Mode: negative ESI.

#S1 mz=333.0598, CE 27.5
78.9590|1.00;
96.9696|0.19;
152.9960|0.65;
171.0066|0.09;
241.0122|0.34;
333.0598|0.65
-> Composition C9H18O11P-; not identified further.
Annotated peaks: 78.9590 = O3P-; 96.9696 = H2O4P-; 152.9960 = C3H6O5P- loss of C6H12O6; 171.0066 = C3H8O6P- loss of C6H10O5; 241.0122 = C6H10O8P- loss of C3H8O3; 333.0598 = C9H18O11P- (precursor)

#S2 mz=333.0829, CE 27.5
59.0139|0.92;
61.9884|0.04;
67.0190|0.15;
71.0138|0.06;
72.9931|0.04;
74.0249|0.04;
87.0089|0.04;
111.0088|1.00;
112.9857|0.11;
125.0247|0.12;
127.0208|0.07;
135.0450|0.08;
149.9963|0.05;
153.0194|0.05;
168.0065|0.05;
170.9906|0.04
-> Likely formula C13H18O10 ([M-H]-, ion C13H17O10-).
Annotated peaks: 59.0139 = C2H3O2-; 67.0190 = C4H3O-; 71.0138 = C3H3O2-; 72.9931 = C2HO3-; 87.0089 = C3H3O3-; 111.0088 = C5H3O3-; 125.0247 = C6H5O3-; 135.0450 = C8H7O2- loss of C5H10O8; 153.0194 = C7H5O4- loss of C6H12O6

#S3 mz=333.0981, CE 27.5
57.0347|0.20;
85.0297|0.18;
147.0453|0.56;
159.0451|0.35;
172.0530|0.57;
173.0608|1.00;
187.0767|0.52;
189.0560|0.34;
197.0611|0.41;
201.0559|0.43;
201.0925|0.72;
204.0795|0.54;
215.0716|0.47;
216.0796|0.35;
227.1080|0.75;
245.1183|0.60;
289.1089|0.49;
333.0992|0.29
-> Likely formula C17H18O7 ([M-H]-, ion C17H17O7-).
Annotated peaks: 57.0347 = C3H5O-; 85.0297 = C4H5O2-; 147.0453 = C9H7O2- loss of C8H10O5; 159.0451 = C10H7O2- loss of C7H10O5; 172.0530 = C11H8O2-•; 173.0608 = C11H9O2- loss of C6H8O5; 187.0767 = C12H11O2- loss of C5H6O5; 189.0560 = C11H9O3- loss of C6H8O4; 197.0611 = C13H9O2- loss of C4H8O5; 201.0559 = C12H9O3- loss of C5H8O4; 201.0925 = C13H13O2- loss of C4H4O5; 204.0795 = C12H12O3-•; 215.0716 = C13H11O3- loss of C4H6O4; 216.0796 = C13H12O3-•; 227.1080 = C15H15O2- loss of C2H2O5; 245.1183 = C15H17O3- loss of C2O4; 289.1089 = C16H17O5- loss of CO2; 333.0992 = C17H17O7- (precursor)

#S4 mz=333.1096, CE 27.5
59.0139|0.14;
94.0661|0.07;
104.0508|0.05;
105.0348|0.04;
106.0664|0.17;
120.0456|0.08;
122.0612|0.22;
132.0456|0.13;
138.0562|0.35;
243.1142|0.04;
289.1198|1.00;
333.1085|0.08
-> Likely formula C16H18N2O6 ([M-H]-, ion C16H17N2O6-).
Annotated peaks: 59.0139 = C2H3O2-; 94.0661 = C6H8N-; 104.0508 = C7H6N-; 105.0348 = C7H5O-; 106.0664 = C7H8N-; 120.0456 = C7H6NO-; 122.0612 = C7H8NO-; 132.0456 = C8H6NO-; 138.0562 = C7H8NO2- loss of C9H9NO4; 243.1142 = C14H15N2O2- loss of C2H2O4; 289.1198 = C15H17N2O4- loss of CO2; 333.1085 = C16H17N2O6- (precursor)

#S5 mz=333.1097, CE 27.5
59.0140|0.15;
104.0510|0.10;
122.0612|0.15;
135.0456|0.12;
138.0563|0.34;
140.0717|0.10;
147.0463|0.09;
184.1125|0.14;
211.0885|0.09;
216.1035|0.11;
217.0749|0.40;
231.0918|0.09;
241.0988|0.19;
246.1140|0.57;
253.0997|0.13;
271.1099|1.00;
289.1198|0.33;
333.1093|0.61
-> Likely formula C16H18N2O6 ([M-H]-, ion C16H17N2O6-).
Annotated peaks: 59.0140 = C2H3O2-; 104.0510 = C7H6N-; 122.0612 = C7H8NO-; 135.0456 = C8H7O2- loss of C8H10N2O4; 138.0563 = C7H8NO2- loss of C9H9NO4; 140.0717 = C7H10NO2- loss of C9H7NO4; 184.1125 = C13H14N- loss of C3H3NO6; 211.0885 = C13H11N2O- loss of C3H6O5; 216.1035 = C13H14NO2- loss of C3H3NO4; 217.0749 = C12H11NO3-•; 241.0988 = C14H13N2O2- loss of C2H4O4; 246.1140 = C14H16NO3- loss of C2HNO3; 271.1099 = C15H15N2O3- loss of CH2O3; 289.1198 = C15H17N2O4- loss of CO2; 333.1093 = C16H17N2O6- (precursor)

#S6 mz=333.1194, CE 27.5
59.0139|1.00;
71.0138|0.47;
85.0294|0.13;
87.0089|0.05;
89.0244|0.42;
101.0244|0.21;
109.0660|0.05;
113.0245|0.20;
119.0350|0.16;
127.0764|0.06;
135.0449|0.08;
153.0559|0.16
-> Likely formula C14H22O9 ([M-H]-, ion C14H21O9-).
Annotated peaks: 59.0139 = C2H3O2-; 71.0138 = C3H3O2-; 85.0294 = C4H5O2-; 87.0089 = C3H3O3-; 89.0244 = C3H5O3-; 101.0244 = C4H5O3-; 109.0660 = C7H9O-; 113.0245 = C5H5O3-; 119.0350 = C4H7O4-; 127.0764 = C7H11O2-; 135.0449 = C8H7O2- loss of C6H14O7; 153.0559 = C8H9O3- loss of C6H12O6

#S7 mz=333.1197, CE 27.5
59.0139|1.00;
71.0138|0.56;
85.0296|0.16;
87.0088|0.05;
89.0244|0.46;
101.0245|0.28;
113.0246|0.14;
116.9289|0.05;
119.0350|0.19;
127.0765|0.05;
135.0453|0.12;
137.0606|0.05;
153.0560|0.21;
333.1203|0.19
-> Likely formula C14H22O9 ([M-H]-, ion C14H21O9-).
Annotated peaks: 59.0139 = C2H3O2-; 71.0138 = C3H3O2-; 85.0296 = C4H5O2-; 87.0088 = C3H3O3-; 89.0244 = C3H5O3-; 101.0245 = C4H5O3-; 113.0246 = C5H5O3-; 119.0350 = C4H7O4-; 127.0765 = C7H11O2-; 135.0453 = C8H7O2- loss of C6H14O7; 137.0606 = C8H9O2- loss of C6H12O7; 153.0560 = C8H9O3- loss of C6H12O6; 333.1203 = C14H21O9- (precursor)

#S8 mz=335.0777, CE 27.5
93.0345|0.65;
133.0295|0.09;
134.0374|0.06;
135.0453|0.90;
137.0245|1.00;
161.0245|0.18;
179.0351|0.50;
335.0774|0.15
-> Likely formula C16H16O8 ([M-H]-, ion C16H15O8-).
Structure candidates for C16H16O8 [M-H]-, most likely first: Dattelic acid, O=C(C=Cc1ccc(O)c(O)c1)OC1CC(C(=O)O)=CC(O)C1O, p=0.30; O=C(C=Cc1ccc(O)c(O)c1)OC12CC(O)C(O)C(C1)OC2=O, p=0.10; 3-Caffeoylquinic acid lactone, O=C(C=Cc1ccc(O)c(O)c1)OC1CC2(O)CC(OC2=O)C1O, p=0.05; 4-o-caffeoylshikimic acid, O=C(C=Cc1ccc(O)c(O)c1)OC1C(O)C=C(C(=O)O)CC1O, p=0.05; O=C(C=Cc1ccc(O)c(O)c1)OC1CC2(O)CC(O)C1OC2=O, p=0.04; none of these, p=0.46
Annotated peaks: 93.0345 = C6H5O-; 133.0295 = C8H5O2-; 135.0453 = C8H7O2-; 137.0245 = C7H5O3- loss of C9H10O5; 161.0245 = C9H5O3- loss of C7H10O5; 179.0351 = C9H7O4- loss of C7H8O4; 335.0774 = C16H15O8- (precursor)

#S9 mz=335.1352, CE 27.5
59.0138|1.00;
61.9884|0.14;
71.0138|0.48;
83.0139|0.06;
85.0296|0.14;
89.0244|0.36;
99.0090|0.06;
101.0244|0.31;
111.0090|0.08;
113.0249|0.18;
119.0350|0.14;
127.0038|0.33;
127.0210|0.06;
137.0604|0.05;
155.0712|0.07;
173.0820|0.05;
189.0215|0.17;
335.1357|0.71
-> Composition C14H23O9-; not identified further.
Annotated peaks: 59.0138 = C2H3O2-; 71.0138 = C3H3O2-; 83.0139 = C4H3O2-; 85.0296 = C4H5O2-; 89.0244 = C3H5O3-; 99.0090 = C4H3O3-; 101.0244 = C4H5O3-; 111.0090 = C5H3O3-; 113.0249 = C5H5O3-; 119.0350 = C4H7O4-; 127.0038 = C5H3O4-; 137.0604 = C8H9O2- loss of C6H14O7; 155.0712 = C8H11O3- loss of C6H12O6; 173.0820 = C8H13O4- loss of C6H10O5; 335.1357 = C14H23O9- (precursor)

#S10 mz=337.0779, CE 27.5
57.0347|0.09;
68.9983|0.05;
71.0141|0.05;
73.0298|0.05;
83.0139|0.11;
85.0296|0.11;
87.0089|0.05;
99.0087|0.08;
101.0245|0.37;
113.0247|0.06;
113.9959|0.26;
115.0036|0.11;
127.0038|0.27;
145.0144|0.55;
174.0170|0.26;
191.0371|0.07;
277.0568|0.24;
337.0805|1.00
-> Level 4: C12H18O11 | [M-H]-.
Annotated peaks: 57.0347 = C3H5O-; 68.9983 = C3HO2-; 71.0141 = C3H3O2-; 73.0298 = C3H5O2-; 83.0139 = C4H3O2-; 85.0296 = C4H5O2-; 87.0089 = C3H3O3-; 99.0087 = C4H3O3-; 101.0245 = C4H5O3-; 113.0247 = C5H5O3-; 113.9959 = C4H2O4-•; 115.0036 = C4H3O4-; 127.0038 = C5H3O4-; 145.0144 = C5H5O5- loss of C7H12O6; 174.0170 = C6H6O6-•; 277.0568 = C10H13O9- loss of C2H4O2; 337.0805 = C12H17O11- (precursor)

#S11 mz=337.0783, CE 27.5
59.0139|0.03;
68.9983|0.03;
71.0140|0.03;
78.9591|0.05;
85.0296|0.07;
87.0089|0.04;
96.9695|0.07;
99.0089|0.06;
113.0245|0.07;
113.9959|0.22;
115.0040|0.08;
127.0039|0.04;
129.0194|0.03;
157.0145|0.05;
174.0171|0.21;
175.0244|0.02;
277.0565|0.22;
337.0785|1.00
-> C12H18O11, seen as [M-H]-. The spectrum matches ascorbyl glucoside, O=C1OC(C(O)CO)C(O)=C1OC1OC(CO)C(O)C(O)C1O (MSI level 2). A positional isomer or stereoisomer could give the same spectrum.
Annotated peaks: 59.0139 = C2H3O2-; 68.9983 = C3HO2-; 71.0140 = C3H3O2-; 85.0296 = C4H5O2-; 87.0089 = C3H3O3-; 99.0089 = C4H3O3-; 113.0245 = C5H5O3-; 113.9959 = C4H2O4-•; 115.0040 = C4H3O4-; 127.0039 = C5H3O4-; 129.0194 = C5H5O4-; 157.0145 = C6H5O5- loss of C6H12O6; 174.0171 = C6H6O6-•; 277.0565 = C10H13O9- loss of C2H4O2; 337.0785 = C12H17O11- (precursor)

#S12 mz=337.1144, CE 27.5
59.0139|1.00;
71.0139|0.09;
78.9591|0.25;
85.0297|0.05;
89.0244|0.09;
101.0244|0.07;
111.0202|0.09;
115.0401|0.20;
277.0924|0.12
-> Composition C13H21O10-; not identified further.
Annotated peaks: 59.0139 = C2H3O2-; 71.0139 = C3H3O2-; 85.0297 = C4H5O2-; 89.0244 = C3H5O3-; 101.0244 = C4H5O3-; 115.0401 = C5H7O3-; 277.0924 = C11H17O8- loss of C2H4O2

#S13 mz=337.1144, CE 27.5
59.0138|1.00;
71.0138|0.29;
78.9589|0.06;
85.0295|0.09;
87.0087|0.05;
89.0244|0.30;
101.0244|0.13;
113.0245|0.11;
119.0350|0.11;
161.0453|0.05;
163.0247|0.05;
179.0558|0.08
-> Composition C13H21O10-; not identified further.
Annotated peaks: 59.0138 = C2H3O2-; 71.0138 = C3H3O2-; 85.0295 = C4H5O2-; 87.0087 = C3H3O3-; 89.0244 = C3H5O3-; 101.0244 = C4H5O3-; 113.0245 = C5H5O3-; 119.0350 = C4H7O4-; 161.0453 = C6H9O5- loss of C7H12O5; 163.0247 = C5H7O6- loss of C8H14O4; 179.0558 = C6H11O6- loss of C7H10O4

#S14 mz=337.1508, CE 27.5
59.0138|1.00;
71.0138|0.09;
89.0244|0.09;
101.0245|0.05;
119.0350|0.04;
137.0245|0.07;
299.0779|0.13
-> Composition C14H25O9-; not identified further.
Annotated peaks: 59.0138 = C2H3O2-; 71.0138 = C3H3O2-; 89.0244 = C3H5O3-; 101.0245 = C4H5O3-; 119.0350 = C4H7O4-; 137.0245 = C7H5O3-

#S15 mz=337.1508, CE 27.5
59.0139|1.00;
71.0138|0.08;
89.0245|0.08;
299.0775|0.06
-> Composition C14H25O9-; not identified further.
Annotated peaks: 59.0139 = C2H3O2-; 71.0138 = C3H3O2-; 89.0245 = C3H5O3-

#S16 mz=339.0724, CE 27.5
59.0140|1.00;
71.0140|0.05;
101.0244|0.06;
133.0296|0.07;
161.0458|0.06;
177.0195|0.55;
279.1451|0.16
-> Likely formula C15H16O9 ([M-H]-, ion C15H15O9-).
Annotated peaks: 59.0140 = C2H3O2-; 71.0140 = C3H3O2-; 101.0244 = C4H5O3-; 133.0296 = C8H5O2-; 161.0458 = C6H9O5- loss of C9H6O4; 177.0195 = C9H5O4- loss of C6H10O5

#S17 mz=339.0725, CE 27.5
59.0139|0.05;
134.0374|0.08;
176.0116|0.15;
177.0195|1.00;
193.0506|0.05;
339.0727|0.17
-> Esculin, O=c1ccc2cc(OC3OC(CO)C(O)C(O)C3O)c(O)cc2o1 or a close isomer (C15H16O9, [M-H]-).
Structure candidates for C15H16O9 [M-H]-, most likely first: Esculin, O=c1ccc2cc(OC3OC(CO)C(O)C(O)C3O)c(O)cc2o1, p=0.49; Cichoriin, O=c1ccc2cc(O)c(OC3OC(CO)C(O)C(O)C3O)cc2o1, p=0.06; Daphnin, O=c1ccc2ccc(OC3OC(CO)C(O)C(O)C3O)c(O)c2o1, p=0.04; none of these, p=0.41
Annotated peaks: 59.0139 = C2H3O2-; 177.0195 = C9H5O4- loss of C6H10O5; 193.0506 = C10H9O4- loss of C5H6O5; 339.0727 = C15H15O9- (precursor)

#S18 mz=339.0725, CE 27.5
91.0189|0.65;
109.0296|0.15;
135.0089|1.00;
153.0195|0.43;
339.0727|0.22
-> Likely formula C15H16O9 ([M-H]-, ion C15H15O9-).
Annotated peaks: 109.0296 = C6H5O2-; 153.0195 = C7H5O4- loss of C8H10O5; 339.0727 = C15H15O9- (precursor)

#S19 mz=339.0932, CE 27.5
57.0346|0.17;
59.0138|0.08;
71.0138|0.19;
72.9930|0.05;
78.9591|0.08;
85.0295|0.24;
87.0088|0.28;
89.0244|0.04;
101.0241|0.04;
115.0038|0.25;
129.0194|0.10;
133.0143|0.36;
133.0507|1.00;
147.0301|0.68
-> Best ion formula, uncertain: C12H19O11-.
Annotated peaks: 57.0346 = C3H5O-; 59.0138 = C2H3O2-; 71.0138 = C3H3O2-; 72.9930 = C2HO3-; 85.0295 = C4H5O2-; 87.0088 = C3H3O3-; 89.0244 = C3H5O3-; 101.0241 = C4H5O3-; 115.0038 = C4H3O4-; 129.0194 = C5H5O4-; 133.0143 = C4H5O5-; 133.0507 = C5H9O4-; 147.0301 = C5H7O5- loss of C7H12O6

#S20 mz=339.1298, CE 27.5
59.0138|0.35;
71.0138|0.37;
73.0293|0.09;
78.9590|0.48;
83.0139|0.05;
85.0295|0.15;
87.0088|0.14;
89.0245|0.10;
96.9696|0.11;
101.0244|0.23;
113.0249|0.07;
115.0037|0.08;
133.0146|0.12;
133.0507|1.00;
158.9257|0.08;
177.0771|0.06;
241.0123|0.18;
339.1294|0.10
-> Likely formula C13H24O10 ([M-H]-, ion C13H23O10-).
Structure candidates for C13H24O10 [M-H]-, most likely first: COC1OC(C)C(O)C(O)C1OC1OC(CO)C(O)C(O)C1O, p=0.08; CCC1(O)OCC(O)C(OC2OC(CO)C(O)C(O)C2O)C1O, p=0.06; COC1OC(CO)C(O)C(OC2OC(C)C(O)C(O)C2O)C1O, p=0.06; COC1C(O)C(CO)OC(OC2C(O)C(C)OC(O)C2O)C1O, p=0.04; CC1OC(COC2OC(CO)C(O)C(O)C2O)C(O)C(O)C1O, p=0.03; none of these, p=0.73
Annotated peaks: 59.0138 = C2H3O2-; 71.0138 = C3H3O2-; 73.0293 = C3H5O2-; 83.0139 = C4H3O2-; 85.0295 = C4H5O2-; 87.0088 = C3H3O3-; 89.0245 = C3H5O3-; 101.0244 = C4H5O3-; 113.0249 = C5H5O3-; 115.0037 = C4H3O4-; 133.0146 = C4H5O5-; 133.0507 = C5H9O4-; 177.0771 = C7H13O5- loss of C6H10O5; 339.1294 = C13H23O10- (precursor)

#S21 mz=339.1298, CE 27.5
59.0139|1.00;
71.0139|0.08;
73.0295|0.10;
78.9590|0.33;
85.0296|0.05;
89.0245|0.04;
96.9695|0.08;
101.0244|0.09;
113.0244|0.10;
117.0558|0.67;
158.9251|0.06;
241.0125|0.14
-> Composition C13H23O10-; not identified further.
Annotated peaks: 59.0139 = C2H3O2-; 71.0139 = C3H3O2-; 73.0295 = C3H5O2-; 85.0296 = C4H5O2-; 89.0245 = C3H5O3-; 101.0244 = C4H5O3-; 113.0244 = C5H5O3-; 117.0558 = C5H9O3-

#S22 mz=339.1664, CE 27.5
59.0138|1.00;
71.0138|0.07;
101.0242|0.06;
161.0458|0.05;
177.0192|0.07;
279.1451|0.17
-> Likely formula C12H24O7 ([M+CH3COO]-, ion C14H27O9-).
Annotated peaks: 59.0138 = C2H3O2-; 71.0138 = C3H3O2-; 101.0242 = C4H5O3-; 161.0458 = C6H9O5- loss of C8H18O4; 177.0192 = C9H5O4- loss of C5H22O5; 279.1451 = C12H23O7- loss of C2H4O2

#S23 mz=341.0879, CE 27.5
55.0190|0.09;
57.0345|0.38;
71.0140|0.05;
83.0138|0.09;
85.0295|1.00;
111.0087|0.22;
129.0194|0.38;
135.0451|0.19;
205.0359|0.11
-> Likely formula C15H18O9 ([M-H]-, ion C15H17O9-).
Annotated peaks: 55.0190 = C3H3O-; 57.0345 = C3H5O-; 71.0140 = C3H3O2-; 83.0138 = C4H3O2-; 85.0295 = C4H5O2-; 111.0087 = C5H3O3-; 129.0194 = C5H5O4-; 135.0451 = C8H7O2-; 205.0359 = C7H9O7- loss of C8H8O2

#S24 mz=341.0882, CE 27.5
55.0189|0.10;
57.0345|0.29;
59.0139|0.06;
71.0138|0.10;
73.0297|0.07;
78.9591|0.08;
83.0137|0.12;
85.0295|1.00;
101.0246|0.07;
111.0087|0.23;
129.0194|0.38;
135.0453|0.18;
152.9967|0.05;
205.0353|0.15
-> Likely formula C15H18O9 ([M-H]-, ion C15H17O9-).
Annotated peaks: 55.0189 = C3H3O-; 57.0345 = C3H5O-; 59.0139 = C2H3O2-; 71.0138 = C3H3O2-; 73.0297 = C3H5O2-; 83.0137 = C4H3O2-; 85.0295 = C4H5O2-; 101.0246 = C4H5O3-; 111.0087 = C5H3O3-; 129.0194 = C5H5O4-; 135.0453 = C8H7O2-; 205.0353 = C7H9O7- loss of C8H8O2

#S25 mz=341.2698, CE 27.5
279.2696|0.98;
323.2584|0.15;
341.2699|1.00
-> Likely formula C20H38O4 ([M-H]-, ion C20H37O4-).
Structure candidates for C20H38O4 [M-H]-, most likely first: Eicosanedioic acid, O=C(O)CCCCCCCCCCCCCCCCCCC(=O)O, p=0.29; 2,6,10,14-tetramethylhexadecanedioic acid, CC(CCCC(C)CCCC(C)C(=O)O)CCCC(C)CC(=O)O, p=0.08; none of these, p=0.63
Annotated peaks: 279.2696 = C19H35O- loss of CH2O3; 323.2584 = C20H35O3- loss of H2O; 341.2699 = C20H37O4- (precursor)

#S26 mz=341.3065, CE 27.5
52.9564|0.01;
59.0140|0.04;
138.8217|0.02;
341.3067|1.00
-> Composition C21H41O3-; not identified further.
Annotated peaks: 59.0140 = C2H3O2-; 341.3067 = C21H41O3- (precursor)

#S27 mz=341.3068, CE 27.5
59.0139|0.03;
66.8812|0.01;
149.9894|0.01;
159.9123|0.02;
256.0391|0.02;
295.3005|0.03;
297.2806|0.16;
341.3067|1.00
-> Composition C21H41O3-; not identified further.
Annotated peaks: 59.0139 = C2H3O2-; 295.3005 = C20H39O- loss of CH2O2; 297.2806 = C19H37O2- loss of C2H4O; 341.3067 = C21H41O3- (precursor)

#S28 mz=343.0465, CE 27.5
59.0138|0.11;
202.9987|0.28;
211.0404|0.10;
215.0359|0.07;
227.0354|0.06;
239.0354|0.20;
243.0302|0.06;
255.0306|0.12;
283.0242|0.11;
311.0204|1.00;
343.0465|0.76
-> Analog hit: 1,3,6,8-tetrahydroxy-2-(methoxymethyl)anthracene-9,10-dione | COCc1c(O)cc2c(c1O)C(=O)c1c(O)cc(O)cc1C2=O | [M-H]- | delta +27.9949 | +CO. Formula C17H12O8, [M-H]-. The link is tentative.
Annotated peaks: 211.0404 = C13H7O3- loss of C4H4O5; 215.0359 = C12H7O4- loss of C5H4O4; 227.0354 = C13H7O4- loss of C4H4O4; 243.0302 = C13H7O5- loss of C4H4O3; 343.0465 = C17H11O8- (precursor)

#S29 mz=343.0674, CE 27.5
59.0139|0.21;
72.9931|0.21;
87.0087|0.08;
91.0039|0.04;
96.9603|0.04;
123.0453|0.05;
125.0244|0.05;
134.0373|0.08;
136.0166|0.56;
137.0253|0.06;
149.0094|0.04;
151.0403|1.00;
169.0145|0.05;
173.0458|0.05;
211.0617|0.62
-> Likely formula C14H16O10 ([M-H]-, ion C14H15O10-).
Annotated peaks: 59.0139 = C2H3O2-; 72.9931 = C2HO3-; 87.0087 = C3H3O3-; 91.0039 = C2H3O4-; 123.0453 = C7H7O2-; 125.0244 = C6H5O3-; 136.0166 = C7H4O3-•; 137.0253 = C7H5O3-; 149.0094 = C4H5O6- loss of C10H10O4; 151.0403 = C8H7O3- loss of C6H8O7; 169.0145 = C7H5O5- loss of C7H10O5; 173.0458 = C7H9O5- loss of C7H6O5; 211.0617 = C10H11O5- loss of C4H4O5

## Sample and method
Species named by the depositors: Cercis glabra
Instrument: Q Exactive
Data set: Reference metabolome of Cercis glabra, several tissues, redundant spectra removed
